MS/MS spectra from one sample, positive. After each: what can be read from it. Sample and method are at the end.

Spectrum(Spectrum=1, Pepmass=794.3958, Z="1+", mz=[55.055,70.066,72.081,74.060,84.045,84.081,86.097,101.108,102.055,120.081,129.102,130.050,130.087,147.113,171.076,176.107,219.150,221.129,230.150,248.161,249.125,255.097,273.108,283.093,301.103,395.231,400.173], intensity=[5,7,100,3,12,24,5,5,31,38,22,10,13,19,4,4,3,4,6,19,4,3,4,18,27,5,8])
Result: Ion formula C36H56N7O13+; adduct and structure open. tR 3.1 min.
Fragment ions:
  301.103: C12H17N2O7+
  283.093: C12H15N2O6+
  248.161: C10H22N3O4+
  230.150: C10H20N3O3+
  221.129: C12H17N2O2+
  176.107: C11H14NO+
  147.113: C6H15N2O2+
  130.087: C6H12NO2+
  130.050: C5H8NO3+
  129.102: C6H13N2O+
  120.081: C8H10N+
  102.055: C4H8NO2+
  101.108: C5H13N2+
  86.097: C5H12N+
  84.081: C5H10N+
  84.045: C4H6NO+
  72.081: C4H10N+
  70.066: C4H8N+
  55.055: C4H7+

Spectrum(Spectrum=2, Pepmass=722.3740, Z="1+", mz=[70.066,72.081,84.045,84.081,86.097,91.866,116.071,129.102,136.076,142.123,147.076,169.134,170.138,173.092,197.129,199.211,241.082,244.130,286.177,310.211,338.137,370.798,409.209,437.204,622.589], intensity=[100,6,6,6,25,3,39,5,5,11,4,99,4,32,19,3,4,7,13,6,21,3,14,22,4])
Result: Likely formula C33H51N7O11 ([M+H]+, ion C33H52N7O11+). tR 3.1 min.
Fragment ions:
  437.204: C20H29N4O7+
  409.209: C19H29N4O6+
  338.137: C16H16N7O2+
  197.129: C10H17N2O2+
  173.092: C7H13N2O3+
  169.134: C9H17N2O+
  142.123: C8H16NO+
  136.076: C8H10NO+
  129.102: C6H13N2O+
  116.071: C5H10NO2+
  86.097: C5H12N+
  84.081: C5H10N+
  84.045: C4H6NO+
  72.081: C4H10N+
  70.066: C4H8N+

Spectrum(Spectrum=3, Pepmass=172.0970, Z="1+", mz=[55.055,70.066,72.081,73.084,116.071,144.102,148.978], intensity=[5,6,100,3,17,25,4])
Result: Ion formula C8H14NO3+; adduct and structure open. tR 3.1 min.
Fragment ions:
  144.102: C7H14NO2+ loss of CO
  116.071: C5H10NO2+ loss of C3H4O
  72.081: C4H10N+
  70.066: C4H8N+
  55.055: C4H7+

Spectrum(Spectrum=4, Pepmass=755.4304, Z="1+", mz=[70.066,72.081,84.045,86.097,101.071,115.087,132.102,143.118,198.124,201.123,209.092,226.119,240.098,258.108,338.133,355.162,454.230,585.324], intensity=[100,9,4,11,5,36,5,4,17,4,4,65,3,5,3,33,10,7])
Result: Likely formula C34H58N8O11 ([M+H]+, ion C34H59N8O11+). tR 3.2 min.
Fragment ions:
  585.324: C26H45N6O9+
  355.162: C15H23N4O6+
  258.108: C10H16N3O5+
  226.119: C10H16N3O3+
  198.124: C9H16N3O2+
  143.118: C7H15N2O+
  132.102: C6H14NO2+
  115.087: C5H11N2O+
  101.071: C4H9N2O+
  86.097: C5H12N+
  84.045: C4H6NO+
  72.081: C4H10N+
  70.066: C4H8N+

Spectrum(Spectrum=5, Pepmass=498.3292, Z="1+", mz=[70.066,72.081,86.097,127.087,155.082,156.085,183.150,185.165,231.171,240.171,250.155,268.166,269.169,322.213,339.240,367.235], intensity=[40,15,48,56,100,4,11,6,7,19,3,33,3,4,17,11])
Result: Likely formula C24H43N5O6 ([M+H]+, ion C24H44N5O6+). tR 3.2 min.
Fragment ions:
  367.235: C18H31N4O4+
  339.240: C17H31N4O3+
  322.213: C17H28N3O3+
  268.166: C13H22N3O3+
  240.171: C12H22N3O2+
  231.171: C11H23N2O3+
  185.165: C10H21N2O+
  183.150: C10H19N2O+
  155.082: C7H11N2O2+
  127.087: C6H11N2O+
  86.097: C5H12N+
  72.081: C4H10N+
  70.066: C4H8N+

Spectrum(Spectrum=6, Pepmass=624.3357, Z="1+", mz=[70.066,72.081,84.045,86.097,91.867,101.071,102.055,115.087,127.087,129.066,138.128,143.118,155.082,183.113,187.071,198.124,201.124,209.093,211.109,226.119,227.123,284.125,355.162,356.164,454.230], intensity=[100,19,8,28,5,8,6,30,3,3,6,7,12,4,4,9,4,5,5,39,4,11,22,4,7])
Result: Likely formula C28H45N7O9 ([M+H]+, ion C28H46N7O9+). tR 3.2 min.
Fragment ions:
  454.230: C20H32N5O7+
  355.162: C15H23N4O6+
  226.119: C10H16N3O3+
  211.109: C10H15N2O3+
  209.093: C10H13N2O3+
  201.124: C9H17N2O3+
  198.124: C9H16N3O2+
  155.082: C7H11N2O2+
  143.118: C7H15N2O+
  138.128: C9H16N+
  115.087: C5H11N2O+
  102.055: C4H8NO2+
  101.071: C4H9N2O+
  86.097: C5H12N+
  84.045: C4H6NO+
  72.081: C4H10N+
  70.066: C4H8N+
Possible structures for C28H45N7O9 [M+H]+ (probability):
  CCC(C)C1NC(=O)CNC(=O)C(C(C)C)NC(=O)C(CCC(=O)O)NC(=O)C(CCC(N)=O)NC(=O)C2CCCN2C1=O (in silico): 12%
  something else: 88%

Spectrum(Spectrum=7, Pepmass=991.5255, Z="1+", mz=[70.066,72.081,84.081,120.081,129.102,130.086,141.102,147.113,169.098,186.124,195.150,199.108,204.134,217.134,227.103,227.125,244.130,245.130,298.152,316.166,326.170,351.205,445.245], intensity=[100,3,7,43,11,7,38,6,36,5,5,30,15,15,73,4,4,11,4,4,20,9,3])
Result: Ion formula C49H71N10O12+; adduct and structure open. tR 3.2 min.
Fragment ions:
  351.205: C18H23N8+
  227.125: C8H15N6O2+
  227.103: C10H15N2O4+
  217.134: C13H17N2O+
  204.134: C8H18N3O3+
  199.108: C9H15N2O3+
  195.150: C11H19N2O+
  186.124: C8H16N3O2+
  169.098: C8H13N2O2+
  147.113: C6H15N2O2+
  141.102: C7H13N2O+
  130.086: C6H12NO2+
  129.102: C6H13N2O+
  120.081: C8H10N+
  84.081: C5H10N+
  70.066: C4H8N+

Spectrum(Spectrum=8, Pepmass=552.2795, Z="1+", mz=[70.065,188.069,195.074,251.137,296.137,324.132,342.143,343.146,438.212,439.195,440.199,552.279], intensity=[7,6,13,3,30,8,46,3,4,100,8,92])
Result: Likely formula C27H39N5O6 ([M+Na]+, ion C27H39N5NaO6+). tR 3.4 min.
Fragment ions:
  552.279: precursor
  439.195: C21H28N4NaO5+
  438.212: C21H29N5NaO4+
  342.143: C16H21N3NaO4+
  324.132: C16H19N3NaO3+
  296.137: C15H19N3NaO2+
  195.074: C7H12N2NaO3+
  188.069: C9H11NNaO2+
  70.065: C4H8N+
Possible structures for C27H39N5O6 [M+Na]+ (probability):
  CCC(C)C(NC(=O)C1CCCN1C(=O)C(Cc1ccccc1)NC(=O)C1CCCN1C(=O)CN)C(=O)O: 48%
  CC(C)CC(NC(=O)C1CCCN1C(=O)C(Cc1ccccc1)NC(=O)C1CCCN1C(=O)CN)C(=O)O: 11%
  something else: 41%

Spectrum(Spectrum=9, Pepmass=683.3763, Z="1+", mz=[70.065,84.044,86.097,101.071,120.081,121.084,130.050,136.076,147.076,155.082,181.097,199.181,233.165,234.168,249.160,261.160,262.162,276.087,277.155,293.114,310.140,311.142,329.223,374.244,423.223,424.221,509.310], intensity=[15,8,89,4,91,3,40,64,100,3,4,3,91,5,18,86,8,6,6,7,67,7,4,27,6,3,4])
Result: Likely formula C35H50N6O8 ([M+H]+, ion C35H51N6O8+). tR 3.4 min.
Fragment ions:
  374.244: C21H32N3O3+
  329.223: C20H29N2O2+
  310.140: C14H20N3O5+
  277.155: C15H21N2O3+
  276.087: C14H14NO5+
  261.160: C15H21N2O2+
  249.160: C14H21N2O2+
  233.165: C14H21N2O+
  147.076: C5H11N2O3+
  136.076: C8H10NO+
  130.050: C5H8NO3+
  120.081: C8H10N+
  101.071: C4H9N2O+
  86.097: C5H12N+
  84.044: C4H6NO+
  70.065: C4H8N+

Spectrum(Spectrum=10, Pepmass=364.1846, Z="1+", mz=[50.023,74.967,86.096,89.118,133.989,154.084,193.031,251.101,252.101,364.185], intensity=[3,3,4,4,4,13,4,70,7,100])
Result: Likely formula C16H27N3O5 ([M+Na]+, ion C16H27N3NaO5+). tR 3.4 min.
Fragment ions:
  364.185: precursor
  251.101: C10H16N2NaO4+
  154.084: C6H13NNaO2+
  86.096: C5H12N+

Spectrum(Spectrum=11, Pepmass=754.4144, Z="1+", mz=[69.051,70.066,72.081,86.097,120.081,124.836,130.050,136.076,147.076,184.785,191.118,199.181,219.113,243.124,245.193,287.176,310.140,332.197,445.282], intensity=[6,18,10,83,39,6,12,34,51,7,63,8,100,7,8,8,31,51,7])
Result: Likely formula C38H55N7O9 ([M+H]+, ion C38H56N7O9+). tR 3.5 min.
Fragment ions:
  332.197: C18H26N3O3+
  310.140: C14H20N3O5+
  287.176: C17H23N2O2+
  243.124: C13H15N4O+
  219.113: C12H15N2O2+
  199.181: C11H23N2O+
  191.118: C11H15N2O+
  147.076: C5H11N2O3+
  136.076: C8H10NO+
  130.050: C5H8NO3+
  120.081: C8H10N+
  86.097: C5H12N+
  72.081: C4H10N+
  70.066: C4H8N+

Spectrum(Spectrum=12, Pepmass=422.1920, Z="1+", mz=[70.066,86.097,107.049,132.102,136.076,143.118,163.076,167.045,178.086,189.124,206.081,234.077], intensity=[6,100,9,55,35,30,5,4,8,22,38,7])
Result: Likely formula C20H27N3O7 ([M+H]+, ion C20H28N3O7+). tR 3.5 min.
Fragment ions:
  234.077: C12H12NO4+
  206.081: C11H12NO3+
  189.124: C8H17N2O3+
  178.086: C10H12NO2+
  167.045: C7H7N2O3+
  163.076: C10H11O2+
  143.118: C7H15N2O+
  136.076: C8H10NO+
  132.102: C6H14NO2+
  107.049: C7H7O+
  86.097: C5H12N+
  70.066: C4H8N+

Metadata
Organism or sample type: Pseudomonas psychrophila
Acquired on: Q Exactive
Study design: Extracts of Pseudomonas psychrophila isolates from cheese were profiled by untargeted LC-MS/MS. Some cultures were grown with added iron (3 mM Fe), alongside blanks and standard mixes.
Preparation in this study: Bacterial SPE extracts; C18 reversed-phase UHPLC, Thermo Q Exactive, positive polarity LC-MS/MS.
Method: C18 RP, positive, Q Exactive
Title: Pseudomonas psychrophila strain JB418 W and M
